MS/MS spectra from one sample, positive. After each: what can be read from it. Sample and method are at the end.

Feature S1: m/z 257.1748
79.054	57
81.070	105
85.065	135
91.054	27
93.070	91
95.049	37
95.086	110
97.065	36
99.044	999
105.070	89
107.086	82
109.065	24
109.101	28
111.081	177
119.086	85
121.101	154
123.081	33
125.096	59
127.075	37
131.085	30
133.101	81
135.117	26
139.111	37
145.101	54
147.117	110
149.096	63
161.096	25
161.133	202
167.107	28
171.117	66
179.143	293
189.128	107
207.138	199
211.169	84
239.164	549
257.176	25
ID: Ion formula C14H25O4+; adduct and structure open. Estimated probability 1.00. Retention 505 s.
Peaks: 257.176: precursor | 239.164: C14H23O3+ (loss of H2O) | 211.169: C13H23O2+ (loss of CH2O2) | 207.138: C13H19O2+ (loss of CH6O2) | 189.128: C13H17O+ (loss of CH8O3) | 179.143: C12H19O+ (loss of C2H6O3) | 171.117: C13H15+ (loss of CH10O4) | 161.133: C12H17+ (loss of C2H8O4) | 147.117: C11H15+ (loss of C3H10O4) | 145.101: C11H13+ (loss of C3H12O4) | 133.101: C10H13+ (loss of C4H12O4) | 125.096: C8H13O+ (loss of C6H12O3) | 121.101: C9H13+ (loss of C5H12O4) | 119.086: C9H11+ (loss of C5H14O4) | 111.081: C7H11O+ (loss of C7H14O3) | 107.086: C8H11+ (loss of C6H14O4) | 105.070: C8H9+ (loss of C6H16O4) | 99.044: C5H7O2+ (loss of C9H18O2) | 95.086: C7H11+ (loss of C7H14O4) | 93.070: C7H9+ (loss of C7H16O4) | 85.065: C5H9O+ (loss of C9H16O3) | 81.070: C6H9+ (loss of C8H16O4) | 79.054: C6H7+ (loss of C8H18O4)

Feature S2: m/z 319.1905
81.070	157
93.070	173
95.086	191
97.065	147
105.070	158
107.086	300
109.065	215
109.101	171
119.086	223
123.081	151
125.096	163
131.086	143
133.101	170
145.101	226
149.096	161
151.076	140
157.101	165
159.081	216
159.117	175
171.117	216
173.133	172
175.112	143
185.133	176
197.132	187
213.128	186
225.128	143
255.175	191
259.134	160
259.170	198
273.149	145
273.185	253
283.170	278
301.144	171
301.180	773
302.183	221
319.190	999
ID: Ion formula C19H27O4+; adduct and structure open. Estimated probability 1.00. Retention 506 s.
Peaks: 319.190: precursor | 301.180: C19H25O3+ (loss of H2O) | 283.170: C19H23O2+ (loss of 2 H2O) | 273.185: C18H25O2+ (loss of CH2O2) | 273.149: C17H21O3+ (loss of C2H6O) | 259.170: C17H23O2+ (loss of C2H4O2) | 255.175: C18H23O+ (loss of CH2O2 + H2O) | 225.128: C16H17O+ (loss of C3H10O3) | 213.128: C15H17O+ (loss of C4H10O3) | 197.132: C15H17+ (loss of C4H10O4) | 185.133: C14H17+ (loss of C5H10O4) | 175.112: C12H15O+ (loss of C7H12O3) | 173.133: C13H17+ (loss of C6H10O4) | 171.117: C13H15+ (loss of C6H12O4) | 159.117: C12H15+ (loss of C7H12O4) | 159.081: C11H11O+ (loss of C8H16O3) | 157.101: C12H13+ (loss of C7H14O4) | 151.076: C9H11O2+ (loss of C10H16O2) | 149.096: C10H13O+ (loss of C9H14O3) | 145.101: C11H13+ (loss of C8H14O4) | 133.101: C10H13+ (loss of C9H14O4) | 131.086: C10H11+ (loss of C9H16O4) | 125.096: C8H13O+ (loss of C11H14O3) | 123.081: C8H11O+ (loss of C11H16O3) | 119.086: C9H11+ | 109.101: C8H13+ | 109.065: C7H9O+ | 107.086: C8H11+ | 105.070: C8H9+ | 97.065: C6H9O+ | 95.086: C7H11+ | 93.070: C7H9+ | 81.070: C6H9+

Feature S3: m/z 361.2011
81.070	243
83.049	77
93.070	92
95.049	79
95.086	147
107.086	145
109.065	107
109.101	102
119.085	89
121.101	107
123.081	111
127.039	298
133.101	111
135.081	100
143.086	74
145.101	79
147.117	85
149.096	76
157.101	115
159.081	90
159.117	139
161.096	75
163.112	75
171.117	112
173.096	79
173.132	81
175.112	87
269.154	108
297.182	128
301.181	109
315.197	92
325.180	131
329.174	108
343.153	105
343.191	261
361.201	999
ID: Ion formula C21H29O5+; adduct and structure open. Estimated probability 1.00. Retention 507 s.
Peaks: 361.201: precursor | 343.191: C21H27O4+ (loss of H2O) | 325.180: C21H25O3+ (loss of 2 H2O) | 301.181: C19H25O3+ (loss of C2H4O2) | 269.154: C18H21O2+ (loss of C3H8O3) | 175.112: C12H15O+ (loss of C9H14O4) | 173.132: C13H17+ (loss of C8H12O5) | 173.096: C12H13O+ (loss of C9H16O4) | 171.117: C13H15+ (loss of C8H14O5) | 163.112: C11H15O+ (loss of C10H14O4) | 161.096: C11H13O+ | 159.117: C12H15+ | 159.081: C11H11O+ | 157.101: C12H13+ | 149.096: C10H13O+ | 147.117: C11H15+ | 145.101: C11H13+ | 143.086: C11H11+ | 135.081: C9H11O+ | 133.101: C10H13+ | 127.039: C6H7O3+ | 123.081: C8H11O+ | 121.101: C9H13+ | 119.085: C9H11+ | 109.101: C8H13+ | 109.065: C7H9O+ | 107.086: C8H11+ | 95.086: C7H11+ | 95.049: C6H7O+ | 93.070: C7H9+ | 83.049: C5H7O+ | 81.070: C6H9+

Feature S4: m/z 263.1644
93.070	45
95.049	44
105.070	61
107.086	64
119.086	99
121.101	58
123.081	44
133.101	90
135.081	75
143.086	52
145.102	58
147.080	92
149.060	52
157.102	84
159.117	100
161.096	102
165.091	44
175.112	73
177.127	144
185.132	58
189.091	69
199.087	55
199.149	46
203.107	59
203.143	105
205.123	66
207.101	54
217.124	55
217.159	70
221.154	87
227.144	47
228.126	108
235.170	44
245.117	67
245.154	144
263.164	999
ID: Ion formula C16H23O3+; adduct and structure open. Estimated probability 1.00. Retention 508 s.
Peaks: 263.164: precursor | 245.154: C16H21O2+ (loss of H2O) | 235.170: C15H23O2+ (loss of CO) | 227.144: C16H19O+ (loss of 2 H2O) | 221.154: C14H21O2+ (loss of C2H2O) | 217.159: C15H21O+ (loss of CH2O2) | 207.101: C12H15O3+ (loss of C4H8) | 205.123: C13H17O2+ (loss of C3H6O) | 203.143: C14H19O+ (loss of C2H4O2) | 203.107: C13H15O2+ (loss of C3H8O) | 199.149: C15H19+ (loss of CH2O2 + H2O) | 189.091: C12H13O2+ (loss of C4H10O) | 185.132: C14H17+ (loss of C2H6O3) | 177.127: C12H17O+ (loss of C4H6O2) | 175.112: C12H15O+ (loss of C4H8O2) | 165.091: C10H13O2+ (loss of C6H10O) | 161.096: C11H13O+ (loss of C5H10O2) | 159.117: C12H15+ (loss of C4H8O3) | 157.102: C12H13+ (loss of C4H10O3) | 149.060: C9H9O2+ (loss of C7H14O) | 147.080: C10H11O+ (loss of C6H12O2) | 145.102: C11H13+ (loss of C5H10O3) | 143.086: C11H11+ (loss of C5H12O3) | 135.081: C9H11O+ (loss of C7H12O2) | 133.101: C10H13+ (loss of C6H10O3) | 123.081: C8H11O+ (loss of C8H12O2) | 121.101: C9H13+ (loss of C7H10O3) | 119.086: C9H11+ (loss of C7H12O3) | 107.086: C8H11+ (loss of C8H12O3) | 105.070: C8H9+ (loss of C8H14O3) | 95.049: C6H7O+ (loss of C10H16O2) | 93.070: C7H9+ (loss of C9H14O3)

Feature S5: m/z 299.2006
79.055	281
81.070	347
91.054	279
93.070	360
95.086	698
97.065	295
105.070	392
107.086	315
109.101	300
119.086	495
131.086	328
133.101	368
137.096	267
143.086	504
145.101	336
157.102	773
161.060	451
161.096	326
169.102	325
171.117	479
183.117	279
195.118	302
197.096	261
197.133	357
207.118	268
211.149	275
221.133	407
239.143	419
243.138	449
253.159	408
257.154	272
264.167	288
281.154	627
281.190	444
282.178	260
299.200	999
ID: Ion formula C20H27O2+; adduct and structure open. Estimated probability 1.00. Retention 509 s.
Peaks: 299.200: precursor | 281.190: C20H25O+ (loss of H2O) | 257.154: C17H21O2+ (loss of C3H6) | 253.159: C18H21O+ (loss of C2H6O) | 243.138: C16H19O2+ (loss of C4H8) | 239.143: C17H19O+ (loss of C3H8O) | 221.133: C17H17+ (loss of C3H10O2) | 197.133: C15H17+ (loss of C5H10O2) | 197.096: C14H13O+ (loss of C6H14O) | 195.118: C15H15+ (loss of C5H12O2) | 183.117: C14H15+ (loss of C6H12O2) | 171.117: C13H15+ (loss of C7H12O2) | 169.102: C13H13+ (loss of C7H14O2) | 161.096: C11H13O+ (loss of C9H14O) | 161.060: C10H9O2+ (loss of C10H18) | 157.102: C12H13+ (loss of C8H14O2) | 145.101: C11H13+ (loss of C9H14O2) | 143.086: C11H11+ (loss of C9H16O2) | 137.096: C9H13O+ (loss of C11H14O) | 133.101: C10H13+ (loss of C10H14O2) | 131.086: C10H11+ (loss of C10H16O2) | 119.086: C9H11+ (loss of C11H16O2) | 109.101: C8H13+ (loss of C12H14O2) | 107.086: C8H11+ (loss of C12H16O2) | 105.070: C8H9+ (loss of C12H18O2) | 97.065: C6H9O+ | 95.086: C7H11+ | 93.070: C7H9+ | 91.054: C7H7+ | 81.070: C6H9+ | 79.055: C6H7+

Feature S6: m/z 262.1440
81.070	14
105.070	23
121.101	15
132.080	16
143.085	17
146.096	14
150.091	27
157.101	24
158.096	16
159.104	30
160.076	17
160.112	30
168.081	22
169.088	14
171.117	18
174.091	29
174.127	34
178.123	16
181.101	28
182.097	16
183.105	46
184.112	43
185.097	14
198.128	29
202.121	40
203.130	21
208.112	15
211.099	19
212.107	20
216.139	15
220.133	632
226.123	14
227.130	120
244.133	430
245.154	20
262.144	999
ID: Likely formula C15H19NO3 ([M+H]+, ion C15H20NO3+). Estimated probability 0.91. Retention 511 s.
Peaks: 262.144: precursor | 244.133: C15H18NO2+ (loss of H2O) | 227.130: C15H17NO+• | 220.133: C13H18NO2+ (loss of C2H2O) | 198.128: C14H16N+ (loss of CH2O2 + H2O) | 184.112: C13H14N+ (loss of C2H6O3) | 181.101: C14H13+ (loss of CH7NO3) | 174.091: C11H12NO+ (loss of C4H8O2) | 160.112: C11H14N+ (loss of C4H6O3) | 150.091: C9H12NO+ (loss of C6H8O2)

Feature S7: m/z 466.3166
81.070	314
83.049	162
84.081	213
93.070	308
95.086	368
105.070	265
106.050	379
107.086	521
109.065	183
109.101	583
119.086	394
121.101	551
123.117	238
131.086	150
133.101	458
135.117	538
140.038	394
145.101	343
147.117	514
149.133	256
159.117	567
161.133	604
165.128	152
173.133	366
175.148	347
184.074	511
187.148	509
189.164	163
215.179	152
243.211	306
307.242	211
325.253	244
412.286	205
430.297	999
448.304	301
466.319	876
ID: Formula only (level 4): ion C26H44NO6+; adduct uncertain. Retention 512 s.
Peaks: 466.319: precursor | 430.297: C26H40NO4+ (loss of 2 H2O) | 412.286: C26H38NO3+ (loss of 3 H2O) | 325.253: C23H33O+ (loss of C3H11NO5) | 307.242: C23H31+ (loss of C3H13NO6) | 243.211: C18H27+ | 215.179: C16H23+ | 189.164: C14H21+ | 187.148: C14H19+ | 184.074: C9H12O4+• | 175.148: C13H19+ | 173.133: C13H17+ | 165.128: C11H17O+ | 161.133: C12H17+ | 159.117: C12H15+ | 149.133: C11H17+ | 147.117: C11H15+ | 145.101: C11H13+ | 135.117: C10H15+ | 133.101: C10H13+ | 131.086: C10H11+ | 123.117: C9H15+ | 121.101: C9H13+ | 119.086: C9H11+ | 109.101: C8H13+ | 109.065: C7H9O+ | 107.086: C8H11+ | 106.050: C3H8NO3+ | 105.070: C8H9+ | 95.086: C7H11+ | 93.070: C7H9+ | 84.081: C5H10N+ | 83.049: C5H7O+ | 81.070: C6H9+

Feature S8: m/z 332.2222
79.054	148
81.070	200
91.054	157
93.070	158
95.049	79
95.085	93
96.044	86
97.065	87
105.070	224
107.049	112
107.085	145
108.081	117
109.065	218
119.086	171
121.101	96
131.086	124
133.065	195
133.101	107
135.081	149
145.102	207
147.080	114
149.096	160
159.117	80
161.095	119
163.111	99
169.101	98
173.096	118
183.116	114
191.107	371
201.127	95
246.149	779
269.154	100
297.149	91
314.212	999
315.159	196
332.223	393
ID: Ion formula C20H30NO3+; adduct and structure open. Estimated probability 1.00. Retention 512 s.
Peaks: 332.223: precursor | 314.212: C20H28NO2+ (loss of H2O) | 269.154: C18H21O2+ (loss of C2H9NO) | 246.149: C15H20NO2+ (loss of C5H10O) | 201.127: C14H17O+ (loss of C6H13NO2) | 191.107: C12H15O2+ (loss of C8H15NO) | 183.116: C14H15+ (loss of C6H15NO3) | 173.096: C12H13O+ (loss of C8H17NO2) | 169.101: C13H13+ (loss of C7H17NO3) | 163.111: C11H15O+ (loss of C9H15NO2) | 161.095: C11H13O+ (loss of C9H17NO2) | 159.117: C12H15+ (loss of C8H15NO3) | 149.096: C10H13O+ (loss of C10H17NO2) | 147.080: C10H11O+ (loss of C10H19NO2) | 145.102: C11H13+ (loss of C9H17NO3) | 135.081: C9H11O+ (loss of C11H19NO2) | 133.101: C10H13+ (loss of C10H17NO3) | 133.065: C9H9O+ (loss of C11H21NO2) | 131.086: C10H11+ | 121.101: C9H13+ | 119.086: C9H11+ | 109.065: C7H9O+ | 108.081: C7H10N+ | 107.085: C8H11+ | 107.049: C7H7O+ | 105.070: C8H9+ | 97.065: C6H9O+ | 96.044: C5H6NO+ | 95.085: C7H11+ | 95.049: C6H7O+ | 93.070: C7H9+ | 91.054: C7H7+ | 81.070: C6H9+ | 79.054: C6H7+

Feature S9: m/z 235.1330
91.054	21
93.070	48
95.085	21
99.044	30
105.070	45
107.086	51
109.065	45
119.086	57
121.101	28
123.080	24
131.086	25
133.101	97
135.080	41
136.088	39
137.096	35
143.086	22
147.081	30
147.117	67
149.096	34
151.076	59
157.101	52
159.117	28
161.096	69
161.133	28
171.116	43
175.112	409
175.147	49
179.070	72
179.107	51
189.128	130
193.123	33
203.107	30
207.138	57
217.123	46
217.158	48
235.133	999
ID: Ion formula C14H19O3+; adduct and structure open. Estimated probability 1.00. Retention 513 s.
Peaks: 235.133: precursor | 217.123: C14H17O2+ (loss of H2O) | 207.138: C13H19O2+ (loss of CO) | 203.107: C13H15O2+ (loss of CH4O) | 193.123: C12H17O2+ (loss of C2H2O) | 189.128: C13H17O+ (loss of CH2O2) | 179.107: C11H15O2+ (loss of C3H4O) | 179.070: C10H11O3+ (loss of C4H8) | 175.112: C12H15O+ (loss of C2H4O2) | 171.116: C13H15+ (loss of CH2O2 + H2O) | 161.133: C12H17+ (loss of C2H2O3) | 161.096: C11H13O+ (loss of C3H6O2) | 159.117: C12H15+ (loss of C2H4O3) | 157.101: C12H13+ (loss of C2H6O3) | 151.076: C9H11O2+ (loss of C5H8O) | 149.096: C10H13O+ (loss of C4H6O2) | 147.117: C11H15+ (loss of C3H4O3) | 147.081: C10H11O+ (loss of C4H8O2) | 143.086: C11H11+ (loss of C3H8O3) | 137.096: C9H13O+ (loss of C5H6O2) | 135.080: C9H11O+ (loss of C5H8O2) | 133.101: C10H13+ (loss of C4H6O3) | 131.086: C10H11+ (loss of C4H8O3) | 123.080: C8H11O+ (loss of C6H8O2) | 121.101: C9H13+ (loss of C5H6O3) | 119.086: C9H11+ (loss of C5H8O3) | 109.065: C7H9O+ (loss of C7H10O2) | 107.086: C8H11+ (loss of C6H8O3) | 105.070: C8H9+ (loss of C6H10O3) | 99.044: C5H7O2+ (loss of C9H12O) | 95.085: C7H11+ (loss of C7H8O3) | 93.070: C7H9+ (loss of C7H10O3) | 91.054: C7H7+ (loss of C7H12O3)

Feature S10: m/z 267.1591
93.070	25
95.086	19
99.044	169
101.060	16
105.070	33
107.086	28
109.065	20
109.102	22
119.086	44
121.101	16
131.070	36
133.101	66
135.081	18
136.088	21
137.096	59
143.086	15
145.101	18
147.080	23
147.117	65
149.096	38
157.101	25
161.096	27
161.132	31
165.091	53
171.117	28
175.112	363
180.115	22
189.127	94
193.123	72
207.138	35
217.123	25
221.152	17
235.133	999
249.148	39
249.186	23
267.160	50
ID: Likely formula C15H22O4 ([M+H]+, ion C15H23O4+). Estimated probability 0.90. Retention 513 s.
Peaks: 267.160: precursor | 235.133: C14H19O3+ (loss of CH4O) | 193.123: C12H17O2+ (loss of C3H6O2) | 189.127: C13H17O+ (loss of C2H6O3) | 175.112: C12H15O+ (loss of C3H8O3) | 165.091: C10H13O2+ (loss of C5H10O2) | 147.117: C11H15+ (loss of C4H8O4) | 137.096: C9H13O+ (loss of C6H10O3) | 133.101: C10H13+ (loss of C5H10O4) | 119.086: C9H11+ (loss of C6H12O4) | 99.044: C5H7O2+ (loss of C10H16O2)

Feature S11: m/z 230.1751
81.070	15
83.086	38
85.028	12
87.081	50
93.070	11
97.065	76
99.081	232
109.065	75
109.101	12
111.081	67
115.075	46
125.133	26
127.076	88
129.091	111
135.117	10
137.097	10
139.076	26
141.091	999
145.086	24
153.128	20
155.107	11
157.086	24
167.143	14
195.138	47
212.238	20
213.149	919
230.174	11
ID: Likely formula C12H20O3 ([M+NH4]+, ion C12H24NO3+). Estimated probability 0.94. Retention 514 s.
Peaks: 230.174: precursor | 213.149: C12H21O3+ (loss of NH3) | 195.138: C12H19O2+ (loss of H2O + NH3) | 141.091: C8H13O2+ (loss of C4H11NO) | 129.091: C7H13O2+ (loss of C5H11NO) | 127.076: C7H11O2+ (loss of C5H13NO) | 115.075: C6H11O2+ (loss of C6H13NO) | 111.081: C7H11O+ (loss of C5H13NO2) | 109.065: C7H9O+ (loss of C5H15NO2) | 99.081: C6H11O+ (loss of C6H13NO2) | 97.065: C6H9O+ (loss of C6H15NO2) | 87.081: C5H11O+ (loss of C7H13NO2)

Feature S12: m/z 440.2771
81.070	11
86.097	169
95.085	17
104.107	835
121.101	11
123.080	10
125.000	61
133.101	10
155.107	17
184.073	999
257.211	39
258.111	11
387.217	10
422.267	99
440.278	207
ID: Lipid: LPC 12:0 (C20H42NO7P, [M+H]+). Retention 515 s.
Peaks: 440.278: precursor | 422.267: C20H41NO6P+ (loss of H2O) | 184.073: C5H15NO4P+ | 125.000: C2H6O4P+ | 104.107: C5H14NO+ | 86.097: C5H12N+

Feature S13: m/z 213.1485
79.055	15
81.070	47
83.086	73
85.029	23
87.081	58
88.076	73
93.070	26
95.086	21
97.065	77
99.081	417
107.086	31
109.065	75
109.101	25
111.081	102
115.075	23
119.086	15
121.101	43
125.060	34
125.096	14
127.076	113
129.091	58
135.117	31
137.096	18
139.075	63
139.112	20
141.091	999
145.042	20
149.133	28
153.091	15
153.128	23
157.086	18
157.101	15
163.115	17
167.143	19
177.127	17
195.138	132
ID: Ion formula C12H21O3+; adduct and structure open. Estimated probability 1.00. Retention 515 s.
Peaks: 195.138: C12H19O2+ (loss of H2O) | 141.091: C8H13O2+ (loss of C4H8O) | 139.075: C8H11O2+ (loss of C4H10O) | 129.091: C7H13O2+ (loss of C5H8O) | 127.076: C7H11O2+ (loss of C5H10O) | 121.101: C9H13+ (loss of C3H8O3) | 111.081: C7H11O+ (loss of C5H10O2) | 109.065: C7H9O+ (loss of C5H12O2) | 99.081: C6H11O+ (loss of C6H10O2) | 97.065: C6H9O+ (loss of C6H12O2) | 87.081: C5H11O+ (loss of C7H10O2) | 83.086: C6H11+ (loss of C6H10O3) | 81.070: C6H9+ (loss of C6H12O3)

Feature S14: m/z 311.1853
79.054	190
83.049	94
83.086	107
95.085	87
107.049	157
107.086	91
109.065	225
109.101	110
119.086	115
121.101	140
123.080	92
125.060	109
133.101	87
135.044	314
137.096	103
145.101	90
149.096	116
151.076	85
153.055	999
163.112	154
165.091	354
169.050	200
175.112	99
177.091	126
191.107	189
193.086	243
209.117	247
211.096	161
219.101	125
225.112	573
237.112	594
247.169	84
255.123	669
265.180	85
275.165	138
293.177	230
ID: Ion formula C17H27O5+; adduct and structure open. Estimated probability 0.99. Retention 515 s.
Peaks: 275.165: C17H23O3+ (loss of 2 H2O) | 265.180: C16H25O3+ (loss of CH2O2) | 255.123: C13H19O5+ (loss of C4H8) | 247.169: C16H23O2+ (loss of CH2O2 + H2O) | 237.112: C13H17O4+ (loss of C4H10O) | 225.112: C12H17O4+ (loss of C5H10O) | 211.096: C11H15O4+ (loss of C6H12O) | 209.117: C12H17O3+ (loss of C5H10O2) | 193.086: C11H13O3+ (loss of C6H14O2) | 191.107: C12H15O2+ (loss of C5H12O3) | 177.091: C11H13O2+ (loss of C6H14O3) | 175.112: C12H15O+ (loss of C5H12O4) | 169.050: C8H9O4+ (loss of C9H18O) | 165.091: C10H13O2+ (loss of C7H14O3) | 163.112: C11H15O+ (loss of C6H12O4) | 153.055: C8H9O3+ (loss of C9H18O2) | 151.076: C9H11O2+ (loss of C8H16O3) | 149.096: C10H13O+ (loss of C7H14O4) | 145.101: C11H13+ (loss of C6H14O5) | 137.096: C9H13O+ (loss of C8H14O4) | 135.044: C8H7O2+ (loss of C9H20O3) | 133.101: C10H13+ (loss of C7H14O5) | 125.060: C7H9O2+ (loss of C10H18O3) | 123.080: C8H11O+ (loss of C9H16O4) | 121.101: C9H13+ (loss of C8H14O5) | 119.086: C9H11+ (loss of C8H16O5) | 109.101: C8H13+ | 109.065: C7H9O+ | 107.086: C8H11+ | 107.049: C7H7O+ | 95.085: C7H11+ | 83.086: C6H11+ | 83.049: C5H7O+ | 79.054: C6H7+

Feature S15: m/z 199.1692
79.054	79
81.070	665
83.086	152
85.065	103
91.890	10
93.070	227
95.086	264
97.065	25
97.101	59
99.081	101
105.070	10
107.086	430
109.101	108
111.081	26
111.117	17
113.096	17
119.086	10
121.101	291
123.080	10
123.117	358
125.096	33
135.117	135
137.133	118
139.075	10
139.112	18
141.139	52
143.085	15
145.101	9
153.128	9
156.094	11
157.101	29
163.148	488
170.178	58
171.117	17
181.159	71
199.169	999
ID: Ion formula C12H23O2+; adduct and structure open. Estimated probability 1.00. Retention 516 s.
Peaks: 199.169: precursor | 181.159: C12H21O+ (loss of H2O) | 163.148: C12H19+ (loss of 2 H2O) | 137.133: C10H17+ (loss of C2H6O2) | 135.117: C10H15+ (loss of C2H8O2) | 125.096: C8H13O+ (loss of C4H10O) | 123.117: C9H15+ (loss of C3H8O2) | 121.101: C9H13+ (loss of C3H10O2) | 109.101: C8H13+ (loss of C4H10O2) | 107.086: C8H11+ (loss of C4H12O2) | 99.081: C6H11O+ (loss of C6H12O) | 97.101: C7H13+ (loss of C5H10O2) | 95.086: C7H11+ (loss of C5H12O2) | 93.070: C7H9+ (loss of C5H14O2) | 85.065: C5H9O+ (loss of C7H14O) | 83.086: C6H11+ (loss of C6H12O2) | 81.070: C6H9+ (loss of C6H14O2) | 79.054: C6H7+ (loss of C6H16O2)

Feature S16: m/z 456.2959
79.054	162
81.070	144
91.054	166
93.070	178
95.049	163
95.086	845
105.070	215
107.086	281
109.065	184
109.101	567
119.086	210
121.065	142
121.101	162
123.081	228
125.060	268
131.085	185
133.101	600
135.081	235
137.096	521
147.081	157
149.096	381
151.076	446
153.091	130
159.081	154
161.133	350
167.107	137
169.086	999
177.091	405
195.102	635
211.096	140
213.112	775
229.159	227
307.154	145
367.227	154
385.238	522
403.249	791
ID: Ion formula C24H42NO7+; adduct and structure open. Estimated probability 1.00. Retention 517 s.
Peaks: 403.249: C24H35O5+ (loss of 2 H2O + NH3) | 385.238: C24H33O4+ (loss of H9NO3) | 367.227: C24H31O3+ (loss of H11NO4) | 229.159: C16H21O+ | 213.112: C11H17O4+ | 211.096: C11H15O4+ | 195.102: C11H15O3+ | 177.091: C11H13O2+ | 169.086: C9H13O3+ | 167.107: C10H15O2+ | 161.133: C12H17+ | 159.081: C11H11O+ | 153.091: C9H13O2+ | 151.076: C9H11O2+ | 149.096: C10H13O+ | 147.081: C10H11O+ | 137.096: C9H13O+ | 135.081: C9H11O+ | 133.101: C10H13+ | 131.085: C10H11+ | 125.060: C7H9O2+ | 123.081: C8H11O+ | 121.101: C9H13+ | 121.065: C8H9O+ | 119.086: C9H11+ | 109.101: C8H13+ | 109.065: C7H9O+ | 107.086: C8H11+ | 105.070: C8H9+ | 95.086: C7H11+ | 95.049: C6H7O+ | 93.070: C7H9+ | 91.054: C7H7+ | 81.070: C6H9+ | 79.054: C6H7+

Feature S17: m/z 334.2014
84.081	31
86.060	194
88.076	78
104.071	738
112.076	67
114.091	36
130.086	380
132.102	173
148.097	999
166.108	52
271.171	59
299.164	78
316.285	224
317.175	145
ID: Ion formula C19H28NO4+; adduct and structure open. Estimated probability 0.99. Retention 518 s.
Peaks: 317.175: C19H25O4+ (loss of NH3) | 299.164: C19H23O3+ (loss of H2O + NH3) | 166.108: C6H16NO4+ (loss of C13H12)

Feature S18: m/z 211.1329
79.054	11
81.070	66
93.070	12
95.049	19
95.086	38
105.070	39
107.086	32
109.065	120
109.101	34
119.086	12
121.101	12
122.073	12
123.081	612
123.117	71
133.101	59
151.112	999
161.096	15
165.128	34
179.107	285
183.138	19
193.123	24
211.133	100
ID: Likely formula C12H18O3 ([M+H]+, ion C12H19O3+). Estimated probability 0.88. Retention 518 s.
Chance of each structure for C12H18O3 [M+H]+: Jasmonic acid, CCC=CCC1C(=O)CCC1CC(=O)O (21%) | CCCc1oc(CCC(=O)O)c(C)c1C (in silico) (9%) | other (70%)
Peaks: 211.133: precursor | 179.107: C11H15O2+ (loss of CH4O) | 151.112: C10H15O+ (loss of C2H4O2) | 133.101: C10H13+ (loss of C2H6O3) | 123.117: C9H15+ (loss of C3H4O3) | 123.081: C8H11O+ (loss of C4H8O2) | 109.065: C7H9O+ (loss of C5H10O2) | 81.070: C6H9+ (loss of C6H10O3)

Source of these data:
Source given for the study: Ocean Environmental Samples
Acquired on: Q Exactive
Method: Q Exactive LC-MS
Data set: 220420 PlumesBlooms EnvMetabOrbi
Tags: Ocean
